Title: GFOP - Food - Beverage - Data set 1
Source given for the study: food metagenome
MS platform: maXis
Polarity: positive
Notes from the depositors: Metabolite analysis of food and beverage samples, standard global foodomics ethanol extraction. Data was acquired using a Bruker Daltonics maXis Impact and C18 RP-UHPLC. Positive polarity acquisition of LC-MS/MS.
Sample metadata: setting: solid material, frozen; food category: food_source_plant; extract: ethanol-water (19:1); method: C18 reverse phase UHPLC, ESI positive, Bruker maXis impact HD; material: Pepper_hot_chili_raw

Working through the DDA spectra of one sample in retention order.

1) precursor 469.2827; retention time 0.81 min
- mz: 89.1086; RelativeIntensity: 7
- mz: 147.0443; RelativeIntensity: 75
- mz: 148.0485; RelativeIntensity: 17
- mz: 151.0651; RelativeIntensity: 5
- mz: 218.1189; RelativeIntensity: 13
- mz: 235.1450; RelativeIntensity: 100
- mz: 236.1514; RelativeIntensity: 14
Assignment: Composition C26H37N4O4+; not identified further. Confidence 0.97.
Peak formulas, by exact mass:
147.0443 = C9H7O2+
218.1189 = C13H16NO2+
235.1450 = C13H19N2O2+

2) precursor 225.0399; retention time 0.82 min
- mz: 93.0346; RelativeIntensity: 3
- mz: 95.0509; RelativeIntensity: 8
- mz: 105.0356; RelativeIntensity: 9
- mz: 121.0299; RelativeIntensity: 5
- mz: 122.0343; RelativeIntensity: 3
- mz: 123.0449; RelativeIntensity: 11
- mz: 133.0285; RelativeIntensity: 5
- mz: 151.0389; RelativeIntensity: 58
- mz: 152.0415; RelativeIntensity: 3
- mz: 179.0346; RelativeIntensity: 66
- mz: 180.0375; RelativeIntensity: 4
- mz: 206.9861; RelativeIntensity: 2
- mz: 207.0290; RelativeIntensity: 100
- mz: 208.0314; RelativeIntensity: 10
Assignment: Ion C10H9O6+, likely [M+H]+ of C10H8O6; structure open. Confidence 0.98.
Peak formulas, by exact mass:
123.0449 = C7H7O2+
133.0285 = C8H5O2+ (C2H4O4 lost)
151.0389 = C8H7O3+ (C2H2O3 lost)
179.0346 = C9H7O4+ (CH2O2 lost)
207.0290 = C10H7O5+ (H2O lost)

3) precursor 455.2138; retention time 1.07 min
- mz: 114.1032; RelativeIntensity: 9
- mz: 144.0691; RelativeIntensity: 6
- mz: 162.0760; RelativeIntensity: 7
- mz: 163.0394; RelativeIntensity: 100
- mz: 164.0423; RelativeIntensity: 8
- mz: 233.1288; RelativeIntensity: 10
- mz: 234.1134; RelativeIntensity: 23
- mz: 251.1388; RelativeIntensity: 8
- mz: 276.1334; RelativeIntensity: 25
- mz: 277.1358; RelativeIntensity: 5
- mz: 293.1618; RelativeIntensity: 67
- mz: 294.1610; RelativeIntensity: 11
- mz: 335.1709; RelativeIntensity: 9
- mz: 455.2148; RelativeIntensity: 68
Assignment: Ion C20H31N4O8+, likely [M+H]+ of C20H30N4O8; structure open. Likely class: Cinnamic acids and derivatives. Confidence 0.97.
Peak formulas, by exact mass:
114.1032 = C5H12N3+
162.0760 = C6H12NO4+
163.0394 = C9H7O3+
233.1288 = C13H17N2O2+
234.1134 = C13H16NO3+
251.1388 = C13H19N2O3+
293.1618 = C14H21N4O3+
294.1610 = C18H20N3O+
455.2148 = C20H31N4O8+ (precursor)

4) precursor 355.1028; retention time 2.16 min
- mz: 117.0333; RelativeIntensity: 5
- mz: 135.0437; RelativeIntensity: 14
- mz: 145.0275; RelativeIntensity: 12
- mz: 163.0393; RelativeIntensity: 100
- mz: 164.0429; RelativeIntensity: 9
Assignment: Composition C16H19O9+; not identified further. This ion alone may not settle the call. Confidence 0.94.
Peak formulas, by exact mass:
117.0333 = C8H5O+
135.0437 = C8H7O2+
163.0393 = C9H7O3+

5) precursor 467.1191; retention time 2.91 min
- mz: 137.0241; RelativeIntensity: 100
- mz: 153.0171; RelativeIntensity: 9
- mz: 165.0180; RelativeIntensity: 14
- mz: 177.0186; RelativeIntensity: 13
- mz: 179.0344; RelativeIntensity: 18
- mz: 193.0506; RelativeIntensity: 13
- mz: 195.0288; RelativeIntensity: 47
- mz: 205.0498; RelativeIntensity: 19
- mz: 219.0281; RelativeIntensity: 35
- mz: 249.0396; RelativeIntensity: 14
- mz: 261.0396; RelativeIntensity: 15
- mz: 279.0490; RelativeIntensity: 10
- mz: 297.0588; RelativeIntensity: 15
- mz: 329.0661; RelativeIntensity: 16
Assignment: Ion C21H23O12+, likely [M+H]+ of C21H22O12; structure open. Confidence 0.97.
Peak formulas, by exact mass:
137.0241 = C7H5O3+
165.0180 = C8H5O4+
177.0186 = C9H5O4+
179.0344 = C9H7O4+
193.0506 = C10H9O4+
195.0288 = C9H7O5+
205.0498 = C11H9O4+
249.0396 = C12H9O6+
261.0396 = C13H9O6+
329.0661 = C17H13O7+

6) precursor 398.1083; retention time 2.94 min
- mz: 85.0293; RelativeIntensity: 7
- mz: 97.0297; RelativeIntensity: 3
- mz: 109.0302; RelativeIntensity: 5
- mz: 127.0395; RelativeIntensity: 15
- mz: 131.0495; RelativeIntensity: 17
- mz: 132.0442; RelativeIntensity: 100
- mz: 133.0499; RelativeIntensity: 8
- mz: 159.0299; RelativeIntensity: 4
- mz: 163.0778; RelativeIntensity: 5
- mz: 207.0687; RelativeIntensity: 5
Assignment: Ion C17H20NO10+, likely [M+H]+ of C17H19NO10; structure open. Likely class: Organooxygen compounds. Confidence 0.95.
Possible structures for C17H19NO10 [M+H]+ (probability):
O=C(O)CC(=O)OCC1OC(OC2C(O)=Nc3ccccc32)C(O)C(O)C1O (in silico), p=0.18
other, p=0.82
Peak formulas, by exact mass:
85.0293 = C4H5O2+
127.0395 = C6H7O3+
131.0495 = C9H7O+
132.0442 = C8H6NO+
159.0299 = C6H7O5+

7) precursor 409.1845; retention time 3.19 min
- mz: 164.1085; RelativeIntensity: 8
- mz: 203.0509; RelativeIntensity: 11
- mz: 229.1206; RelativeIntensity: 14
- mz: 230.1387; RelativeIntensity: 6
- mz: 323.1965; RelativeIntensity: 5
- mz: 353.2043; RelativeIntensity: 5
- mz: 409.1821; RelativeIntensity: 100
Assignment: Not annotated.

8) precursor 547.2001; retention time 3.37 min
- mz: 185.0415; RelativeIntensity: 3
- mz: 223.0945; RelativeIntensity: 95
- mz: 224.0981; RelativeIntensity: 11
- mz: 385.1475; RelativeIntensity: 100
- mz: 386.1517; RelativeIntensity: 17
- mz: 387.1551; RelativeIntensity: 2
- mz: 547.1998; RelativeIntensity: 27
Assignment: Ion C22H36NaO14+, likely [M+Na]+ of C22H36O14; structure open. Confidence 0.98.
Peak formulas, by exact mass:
223.0945 = C10H16NaO4+
385.1475 = C16H26NaO9+
547.1998 = C22H36NaO14+ (precursor)

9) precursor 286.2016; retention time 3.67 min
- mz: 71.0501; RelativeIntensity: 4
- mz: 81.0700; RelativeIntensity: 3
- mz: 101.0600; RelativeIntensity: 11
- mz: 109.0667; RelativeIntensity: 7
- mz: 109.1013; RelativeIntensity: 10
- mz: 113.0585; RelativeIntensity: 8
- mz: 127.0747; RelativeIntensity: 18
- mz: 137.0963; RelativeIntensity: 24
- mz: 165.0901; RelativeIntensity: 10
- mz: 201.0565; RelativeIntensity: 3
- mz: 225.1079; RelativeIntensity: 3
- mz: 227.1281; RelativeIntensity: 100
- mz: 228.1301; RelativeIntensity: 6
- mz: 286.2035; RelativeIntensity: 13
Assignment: Composition C15H28NO4+; not identified further. Confidence 0.99.
Peak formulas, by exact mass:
71.0501 = C4H7O+
101.0600 = C5H9O2+
109.1013 = C8H13+
137.0963 = C9H13O+
227.1281 = C12H19O4+ (C3H9N lost)
286.2035 = C15H28NO4+ (precursor)

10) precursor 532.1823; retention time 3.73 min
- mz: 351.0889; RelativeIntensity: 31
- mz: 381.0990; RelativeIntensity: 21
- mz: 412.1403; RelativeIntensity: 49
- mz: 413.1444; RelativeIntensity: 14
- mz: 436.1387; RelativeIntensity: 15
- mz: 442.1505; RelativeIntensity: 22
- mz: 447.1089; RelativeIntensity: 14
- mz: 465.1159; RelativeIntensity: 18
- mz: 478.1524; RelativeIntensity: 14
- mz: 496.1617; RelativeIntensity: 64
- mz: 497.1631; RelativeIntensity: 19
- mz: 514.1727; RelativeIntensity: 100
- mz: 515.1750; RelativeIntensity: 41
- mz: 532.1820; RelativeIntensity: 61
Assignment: Ion C26H30NO11+, likely [M+H]+ of C26H29NO11; structure open. Confidence 0.97.
Peak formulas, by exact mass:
351.0889 = C20H15O6+
381.0990 = C21H17O7+
412.1403 = C22H22NO7+
436.1387 = C24H22NO7+ (C2H8O4 lost)
442.1505 = C23H24NO8+ (C3H6O3 lost)
447.1089 = C25H19O8+ (CH11NO3 lost)
478.1524 = C26H24NO8+ (3 H2O lost)
496.1617 = C26H26NO9+ (2 H2O lost)
514.1727 = C26H28NO10+ (H2O lost)
532.1820 = C26H30NO11+ (precursor)

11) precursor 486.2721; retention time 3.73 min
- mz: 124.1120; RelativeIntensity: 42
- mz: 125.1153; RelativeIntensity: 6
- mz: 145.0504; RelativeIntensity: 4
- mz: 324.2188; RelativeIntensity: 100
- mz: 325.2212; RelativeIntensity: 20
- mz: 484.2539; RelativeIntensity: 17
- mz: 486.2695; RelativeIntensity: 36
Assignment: Composition C24H40NO9+; not identified further. Confidence 0.91.
Peak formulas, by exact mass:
124.1120 = C8H14N+
324.2188 = C18H30NO4+
486.2695 = C24H40NO9+ (precursor)

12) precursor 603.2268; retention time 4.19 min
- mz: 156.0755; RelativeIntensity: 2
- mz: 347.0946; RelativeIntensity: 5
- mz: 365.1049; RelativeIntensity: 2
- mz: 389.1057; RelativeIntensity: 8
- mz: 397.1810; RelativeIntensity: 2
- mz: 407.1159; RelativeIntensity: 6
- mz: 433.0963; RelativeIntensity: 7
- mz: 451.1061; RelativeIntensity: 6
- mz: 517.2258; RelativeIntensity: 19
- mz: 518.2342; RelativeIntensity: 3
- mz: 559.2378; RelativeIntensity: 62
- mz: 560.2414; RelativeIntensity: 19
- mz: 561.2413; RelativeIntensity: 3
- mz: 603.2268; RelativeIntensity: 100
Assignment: Ion C25H40NaO15+, likely [M+Na]+ of C25H40O15; structure open. Confidence 0.96.
Peak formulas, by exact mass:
347.0946 = C12H20NaO10+
365.1049 = C12H22NaO11+
389.1057 = C14H22NaO11+
407.1159 = C14H24NaO12+
433.0963 = C15H22NaO13+
451.1061 = C15H24NaO14+
517.2258 = C22H38NaO12+ (C3H2O3 lost)
559.2378 = C24H40NaO13+ (CO2 lost)
603.2268 = C25H40NaO15+ (precursor)

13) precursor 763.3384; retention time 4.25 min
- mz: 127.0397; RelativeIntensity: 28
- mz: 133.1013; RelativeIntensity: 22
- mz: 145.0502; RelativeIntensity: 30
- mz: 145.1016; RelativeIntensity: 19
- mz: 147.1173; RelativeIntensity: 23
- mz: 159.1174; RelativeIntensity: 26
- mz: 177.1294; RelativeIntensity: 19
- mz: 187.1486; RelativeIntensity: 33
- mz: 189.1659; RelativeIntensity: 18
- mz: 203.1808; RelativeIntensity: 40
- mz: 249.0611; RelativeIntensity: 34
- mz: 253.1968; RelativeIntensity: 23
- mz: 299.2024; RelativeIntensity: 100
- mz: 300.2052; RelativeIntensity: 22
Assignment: Composition C35H55O18+; not identified further. Confidence 0.91.
Peak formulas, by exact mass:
127.0397 = C6H7O3+
133.1013 = C10H13+
145.0502 = C6H9O4+
145.1016 = C11H13+
147.1173 = C11H15+
159.1174 = C12H15+
187.1486 = C14H19+
203.1808 = C15H23+
249.0611 = C9H13O8+
253.1968 = C19H25+
299.2024 = C20H27O2+

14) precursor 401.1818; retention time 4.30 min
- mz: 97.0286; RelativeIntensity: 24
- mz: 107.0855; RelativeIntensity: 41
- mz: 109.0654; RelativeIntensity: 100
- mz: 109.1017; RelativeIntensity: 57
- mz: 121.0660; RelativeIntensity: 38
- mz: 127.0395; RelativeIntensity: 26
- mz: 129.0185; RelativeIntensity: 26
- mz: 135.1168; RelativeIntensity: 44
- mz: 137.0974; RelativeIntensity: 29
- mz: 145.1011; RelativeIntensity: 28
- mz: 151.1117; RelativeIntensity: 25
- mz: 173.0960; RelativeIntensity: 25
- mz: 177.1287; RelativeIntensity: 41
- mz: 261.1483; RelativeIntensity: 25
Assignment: Composition C19H29O9+; not identified further. Confidence 0.92.
Peak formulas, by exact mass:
97.0286 = C5H5O2+
107.0855 = C8H11+
109.0654 = C7H9O+
109.1017 = C8H13+
121.0660 = C8H9O+
127.0395 = C6H7O3+
129.0185 = C5H5O4+
135.1168 = C10H15+
137.0974 = C9H13O+
145.1011 = C11H13+
151.1117 = C10H15O+
173.0960 = C12H13O+
177.1287 = C12H17O+
261.1483 = C16H21O3+

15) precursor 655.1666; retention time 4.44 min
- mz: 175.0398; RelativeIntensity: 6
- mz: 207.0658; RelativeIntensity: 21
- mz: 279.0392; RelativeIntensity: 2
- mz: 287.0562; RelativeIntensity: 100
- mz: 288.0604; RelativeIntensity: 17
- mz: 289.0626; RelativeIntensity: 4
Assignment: Composition C32H31O15+; not identified further. Confidence 1.00.
Peak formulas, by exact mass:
175.0398 = C10H7O3+
207.0658 = C11H11O4+
287.0562 = C15H11O6+

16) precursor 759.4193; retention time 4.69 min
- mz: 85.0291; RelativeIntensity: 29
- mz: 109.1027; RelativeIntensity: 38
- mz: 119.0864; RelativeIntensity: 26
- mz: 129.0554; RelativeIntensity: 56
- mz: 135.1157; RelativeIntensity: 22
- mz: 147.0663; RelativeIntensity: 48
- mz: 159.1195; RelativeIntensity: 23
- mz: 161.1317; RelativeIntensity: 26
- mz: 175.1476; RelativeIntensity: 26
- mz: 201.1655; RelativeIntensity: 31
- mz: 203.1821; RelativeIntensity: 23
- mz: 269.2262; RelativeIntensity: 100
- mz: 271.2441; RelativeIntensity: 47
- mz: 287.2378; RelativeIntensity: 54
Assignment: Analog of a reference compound (CC1OC(OC2C(CO)OC(OC3CCC4(C)C5CCC(C)(C(CO)OC6OC(CO)C(O)C(O)C6O)CC5=CCC4C3(C)C)C(O)C2O)C(O)C(O)C1O); mass difference -34.0055, -H2O2. Likely C38H62O15, observed as [M+H]+. Likely change: H2O2 fewer. The formula is firmer than the structure.
Peak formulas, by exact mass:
85.0291 = C4H5O2+
119.0864 = C9H11+
129.0554 = C6H9O3+
147.0663 = C6H11O4+
269.2262 = C20H29+
271.2441 = C20H31+
287.2378 = C20H31O+

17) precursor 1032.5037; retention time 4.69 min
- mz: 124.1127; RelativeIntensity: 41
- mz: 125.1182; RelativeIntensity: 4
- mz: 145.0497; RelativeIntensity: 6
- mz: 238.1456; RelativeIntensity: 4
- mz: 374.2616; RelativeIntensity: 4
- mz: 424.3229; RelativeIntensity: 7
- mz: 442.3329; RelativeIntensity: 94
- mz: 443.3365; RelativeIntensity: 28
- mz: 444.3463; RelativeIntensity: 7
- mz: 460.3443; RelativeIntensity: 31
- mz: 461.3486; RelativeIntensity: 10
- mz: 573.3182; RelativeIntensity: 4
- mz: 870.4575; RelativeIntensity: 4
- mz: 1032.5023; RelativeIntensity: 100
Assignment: Unassigned.

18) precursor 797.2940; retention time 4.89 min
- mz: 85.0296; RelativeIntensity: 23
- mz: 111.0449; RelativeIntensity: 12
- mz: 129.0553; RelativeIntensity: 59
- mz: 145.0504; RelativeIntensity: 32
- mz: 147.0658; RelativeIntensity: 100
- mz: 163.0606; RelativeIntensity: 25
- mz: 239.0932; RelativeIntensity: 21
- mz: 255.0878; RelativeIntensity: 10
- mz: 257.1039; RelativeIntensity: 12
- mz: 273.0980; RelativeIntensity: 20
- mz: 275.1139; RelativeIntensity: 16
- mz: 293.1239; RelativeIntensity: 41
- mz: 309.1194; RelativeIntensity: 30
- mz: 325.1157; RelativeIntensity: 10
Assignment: Composition C30H53O24+; not identified further. Confidence 0.91.
Peak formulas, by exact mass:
85.0296 = C4H5O2+
111.0449 = C6H7O2+
129.0553 = C6H9O3+
145.0504 = C6H9O4+
147.0658 = C6H11O4+
163.0606 = C6H11O5+
239.0932 = C12H15O5+
255.0878 = C12H15O6+
257.1039 = C12H17O6+
273.0980 = C12H17O7+
275.1139 = C12H19O7+
293.1239 = C12H21O8+
309.1194 = C12H21O9+
325.1157 = C12H21O10+

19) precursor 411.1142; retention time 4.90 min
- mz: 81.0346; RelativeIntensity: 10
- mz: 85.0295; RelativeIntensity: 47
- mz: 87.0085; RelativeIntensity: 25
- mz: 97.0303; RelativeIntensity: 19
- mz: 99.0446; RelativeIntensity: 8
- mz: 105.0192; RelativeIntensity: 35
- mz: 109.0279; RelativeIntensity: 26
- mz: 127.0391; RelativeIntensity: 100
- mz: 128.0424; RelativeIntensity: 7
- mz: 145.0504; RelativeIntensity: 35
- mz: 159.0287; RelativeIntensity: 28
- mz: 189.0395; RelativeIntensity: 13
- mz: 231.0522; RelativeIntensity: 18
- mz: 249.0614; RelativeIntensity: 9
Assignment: Tentative composition C15H23O13+. Confidence 0.80.
Peak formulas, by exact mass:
81.0346 = C5H5O+
85.0295 = C4H5O2+
87.0085 = C3H3O3+
99.0446 = C5H7O2+
105.0192 = C3H5O4+
109.0279 = C6H5O2+
127.0391 = C6H7O3+
145.0504 = C6H9O4+
159.0287 = C6H7O5+
189.0395 = C7H9O6+
249.0614 = C9H13O8+

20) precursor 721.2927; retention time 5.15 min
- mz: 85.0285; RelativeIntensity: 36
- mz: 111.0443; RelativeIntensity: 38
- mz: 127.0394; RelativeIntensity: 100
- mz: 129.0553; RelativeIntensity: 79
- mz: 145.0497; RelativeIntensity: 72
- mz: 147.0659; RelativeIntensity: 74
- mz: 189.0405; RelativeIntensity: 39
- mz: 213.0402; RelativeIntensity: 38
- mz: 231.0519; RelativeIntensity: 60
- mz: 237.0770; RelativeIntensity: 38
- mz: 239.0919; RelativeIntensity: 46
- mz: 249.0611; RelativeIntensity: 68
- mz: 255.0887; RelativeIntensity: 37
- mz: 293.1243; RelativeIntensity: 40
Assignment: C32H49O18+ fits the precursor and fragments; [M+H]+ of C32H48O18. Structure not assigned.
Peak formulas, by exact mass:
85.0285 = C4H5O2+
111.0443 = C6H7O2+
127.0394 = C6H7O3+
129.0553 = C6H9O3+
145.0497 = C6H9O4+
147.0659 = C6H11O4+
189.0405 = C7H9O6+
213.0402 = C9H9O6+
231.0519 = C9H11O7+
237.0770 = C12H13O5+
239.0919 = C12H15O5+
249.0611 = C9H13O8+
293.1243 = C12H21O8+

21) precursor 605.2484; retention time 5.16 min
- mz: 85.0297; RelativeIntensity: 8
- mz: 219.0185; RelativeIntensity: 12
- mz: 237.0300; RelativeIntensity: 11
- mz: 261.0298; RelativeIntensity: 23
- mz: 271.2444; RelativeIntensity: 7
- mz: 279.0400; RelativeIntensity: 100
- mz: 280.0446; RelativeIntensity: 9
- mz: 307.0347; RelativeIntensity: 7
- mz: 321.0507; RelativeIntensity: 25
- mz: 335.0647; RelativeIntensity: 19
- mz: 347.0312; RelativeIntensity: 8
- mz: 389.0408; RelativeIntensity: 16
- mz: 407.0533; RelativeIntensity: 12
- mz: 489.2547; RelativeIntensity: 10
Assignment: Unassigned.

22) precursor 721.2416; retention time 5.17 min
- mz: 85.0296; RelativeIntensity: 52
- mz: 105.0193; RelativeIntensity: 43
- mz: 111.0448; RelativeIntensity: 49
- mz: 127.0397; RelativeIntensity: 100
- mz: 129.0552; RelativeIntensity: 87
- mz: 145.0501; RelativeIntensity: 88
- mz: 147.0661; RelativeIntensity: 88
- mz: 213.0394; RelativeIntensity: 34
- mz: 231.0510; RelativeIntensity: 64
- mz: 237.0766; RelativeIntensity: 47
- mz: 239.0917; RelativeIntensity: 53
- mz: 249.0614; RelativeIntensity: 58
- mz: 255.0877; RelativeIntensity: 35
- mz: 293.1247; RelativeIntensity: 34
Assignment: Ion C27H45O22+, likely [M+H]+ of C27H44O22; structure open. Confidence 0.92.
Peak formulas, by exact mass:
85.0296 = C4H5O2+
105.0193 = C3H5O4+
111.0448 = C6H7O2+
127.0397 = C6H7O3+
129.0552 = C6H9O3+
145.0501 = C6H9O4+
147.0661 = C6H11O4+
213.0394 = C9H9O6+
231.0510 = C9H11O7+
237.0766 = C12H13O5+
239.0917 = C12H15O5+
249.0614 = C9H13O8+
255.0877 = C12H15O6+
293.1247 = C12H21O8+

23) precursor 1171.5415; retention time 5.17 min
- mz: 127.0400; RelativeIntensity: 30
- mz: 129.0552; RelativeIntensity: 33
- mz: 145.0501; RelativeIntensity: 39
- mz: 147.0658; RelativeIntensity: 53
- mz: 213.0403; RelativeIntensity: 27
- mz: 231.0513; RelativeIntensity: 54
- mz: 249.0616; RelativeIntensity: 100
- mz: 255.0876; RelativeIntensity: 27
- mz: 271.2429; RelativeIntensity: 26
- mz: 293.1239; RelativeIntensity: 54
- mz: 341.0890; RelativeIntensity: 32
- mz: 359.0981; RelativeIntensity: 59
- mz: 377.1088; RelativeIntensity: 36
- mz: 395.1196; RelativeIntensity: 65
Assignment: Composition C53H87O28+; not identified further. Confidence 0.91.
Peak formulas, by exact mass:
127.0400 = C6H7O3+
129.0552 = C6H9O3+
145.0501 = C6H9O4+
147.0658 = C6H11O4+
213.0403 = C9H9O6+
231.0513 = C9H11O7+
249.0616 = C9H13O8+
255.0876 = C12H15O6+
271.2429 = C20H31+
293.1239 = C12H21O8+
341.0890 = C15H17O9+
359.0981 = C15H19O10+
377.1088 = C15H21O11+
395.1196 = C15H23O12+

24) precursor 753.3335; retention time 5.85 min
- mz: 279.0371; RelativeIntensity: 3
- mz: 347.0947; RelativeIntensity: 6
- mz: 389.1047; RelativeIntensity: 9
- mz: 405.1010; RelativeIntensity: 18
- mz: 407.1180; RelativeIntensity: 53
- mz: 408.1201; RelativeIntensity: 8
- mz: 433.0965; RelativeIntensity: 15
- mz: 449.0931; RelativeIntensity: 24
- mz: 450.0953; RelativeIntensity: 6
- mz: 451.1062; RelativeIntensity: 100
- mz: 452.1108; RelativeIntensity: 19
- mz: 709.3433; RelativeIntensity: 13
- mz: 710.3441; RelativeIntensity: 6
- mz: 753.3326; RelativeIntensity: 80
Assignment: Ion C35H54NaO16+, likely [M+Na]+ of C35H54O16; structure open. Confidence 0.91.
Peak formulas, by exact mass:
347.0947 = C12H20NaO10+
389.1047 = C23H17O6+
405.1010 = C14H22NaO12+
433.0965 = C15H22NaO13+
451.1062 = C15H24NaO14+
709.3433 = C34H54NaO14+ (CO2 lost)
753.3326 = C35H54NaO16+ (precursor)

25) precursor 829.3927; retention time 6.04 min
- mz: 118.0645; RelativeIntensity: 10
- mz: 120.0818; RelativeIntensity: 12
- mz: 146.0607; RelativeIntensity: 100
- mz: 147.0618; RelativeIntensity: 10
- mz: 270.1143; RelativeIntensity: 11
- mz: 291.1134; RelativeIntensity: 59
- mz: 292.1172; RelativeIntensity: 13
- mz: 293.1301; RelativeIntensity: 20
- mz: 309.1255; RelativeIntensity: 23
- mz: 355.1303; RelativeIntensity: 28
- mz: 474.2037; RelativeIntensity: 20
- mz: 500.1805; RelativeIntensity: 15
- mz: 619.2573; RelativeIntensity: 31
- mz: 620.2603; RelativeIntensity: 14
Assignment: Unknown.

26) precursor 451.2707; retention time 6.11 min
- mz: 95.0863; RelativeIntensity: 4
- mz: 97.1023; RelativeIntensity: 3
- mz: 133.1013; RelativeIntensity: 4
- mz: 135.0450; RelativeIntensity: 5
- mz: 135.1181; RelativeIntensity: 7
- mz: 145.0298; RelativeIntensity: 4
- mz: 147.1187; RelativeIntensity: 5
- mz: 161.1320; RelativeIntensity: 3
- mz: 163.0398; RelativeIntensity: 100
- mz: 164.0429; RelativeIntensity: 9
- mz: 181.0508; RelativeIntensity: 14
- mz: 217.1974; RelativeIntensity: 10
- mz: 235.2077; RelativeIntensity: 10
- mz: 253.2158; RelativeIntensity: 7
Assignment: Ion C25H39O7+, likely [M+H]+ of C25H38O7; structure open. Confidence 0.98.
Possible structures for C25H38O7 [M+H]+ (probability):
O=C(O)CCCCCCCCC(CCCCCCO)OC(=O)C=Cc1ccc(O)c(O)c1 (in silico), p=0.11
other, p=0.89
Peak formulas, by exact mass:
95.0863 = C7H11+
133.1013 = C10H13+
135.0450 = C8H7O2+
135.1181 = C10H15+
145.0298 = C9H5O2+
163.0398 = C9H7O3+
181.0508 = C9H9O4+
253.2158 = C16H29O2+

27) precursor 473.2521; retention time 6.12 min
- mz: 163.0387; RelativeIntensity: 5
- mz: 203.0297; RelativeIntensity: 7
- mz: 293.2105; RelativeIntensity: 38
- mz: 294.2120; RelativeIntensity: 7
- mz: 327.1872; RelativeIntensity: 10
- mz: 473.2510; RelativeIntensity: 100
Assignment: Ion C25H38NaO7+, likely [M+Na]+ of C25H38O7; structure open. This ion alone may not settle the call. Confidence 0.93.
Peak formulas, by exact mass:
163.0387 = C9H7O3+
293.2105 = C16H30NaO3+
473.2510 = C25H38NaO7+ (precursor)

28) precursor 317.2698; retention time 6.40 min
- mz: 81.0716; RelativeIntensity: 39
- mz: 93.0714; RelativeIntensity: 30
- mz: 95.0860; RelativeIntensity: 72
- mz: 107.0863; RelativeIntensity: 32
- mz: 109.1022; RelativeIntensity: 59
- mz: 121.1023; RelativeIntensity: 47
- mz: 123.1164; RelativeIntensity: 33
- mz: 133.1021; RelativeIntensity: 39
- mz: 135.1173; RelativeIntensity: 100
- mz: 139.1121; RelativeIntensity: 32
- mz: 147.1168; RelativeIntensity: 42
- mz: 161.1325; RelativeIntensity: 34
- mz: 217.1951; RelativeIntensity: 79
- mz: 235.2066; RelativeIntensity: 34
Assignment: Ion C18H37O4+, likely [M+H]+ of C18H36O4; structure open. Confidence 0.98.
Peak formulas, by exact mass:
95.0860 = C7H11+
107.0863 = C8H11+
109.1022 = C8H13+
121.1023 = C9H13+
123.1164 = C9H15+
133.1021 = C10H13+
135.1173 = C10H15+
139.1121 = C9H15O+
147.1168 = C11H15+
161.1325 = C12H17+
217.1951 = C16H25+
235.2066 = C16H27O+ (C2H10O3 lost)

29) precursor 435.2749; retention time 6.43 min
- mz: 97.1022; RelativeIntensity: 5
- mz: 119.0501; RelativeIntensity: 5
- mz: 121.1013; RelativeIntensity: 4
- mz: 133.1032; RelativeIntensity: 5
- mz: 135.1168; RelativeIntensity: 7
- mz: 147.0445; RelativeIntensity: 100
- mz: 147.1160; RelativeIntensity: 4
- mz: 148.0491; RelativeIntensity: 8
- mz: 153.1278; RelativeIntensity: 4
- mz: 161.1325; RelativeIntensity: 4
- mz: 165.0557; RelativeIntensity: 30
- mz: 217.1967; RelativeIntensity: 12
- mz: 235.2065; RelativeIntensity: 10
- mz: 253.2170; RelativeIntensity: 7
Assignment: Ion C25H39O6+, likely [M+H]+ of C25H38O6; structure open. Confidence 0.99.
Peak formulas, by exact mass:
97.1022 = C7H13+
119.0501 = C8H7O+
121.1013 = C9H13+
135.1168 = C10H15+
147.0445 = C9H7O2+
153.1278 = C10H17O+
165.0557 = C9H9O3+
217.1967 = C16H25+
235.2065 = C16H27O+
253.2170 = C16H29O2+

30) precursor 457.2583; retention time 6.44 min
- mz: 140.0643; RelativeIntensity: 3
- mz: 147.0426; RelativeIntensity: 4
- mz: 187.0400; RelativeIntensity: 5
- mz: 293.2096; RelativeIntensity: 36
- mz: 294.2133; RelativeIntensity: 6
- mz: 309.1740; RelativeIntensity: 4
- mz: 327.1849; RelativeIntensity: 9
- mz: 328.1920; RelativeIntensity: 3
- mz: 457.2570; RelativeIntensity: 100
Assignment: Ion C25H38NaO6+, likely [M+Na]+ of C25H38O6; structure open. Confidence 0.98.
Peak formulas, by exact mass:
147.0426 = C7H8NaO2+
187.0400 = C11H7O3+
293.2096 = C16H30NaO3+
457.2570 = C25H38NaO6+ (precursor)
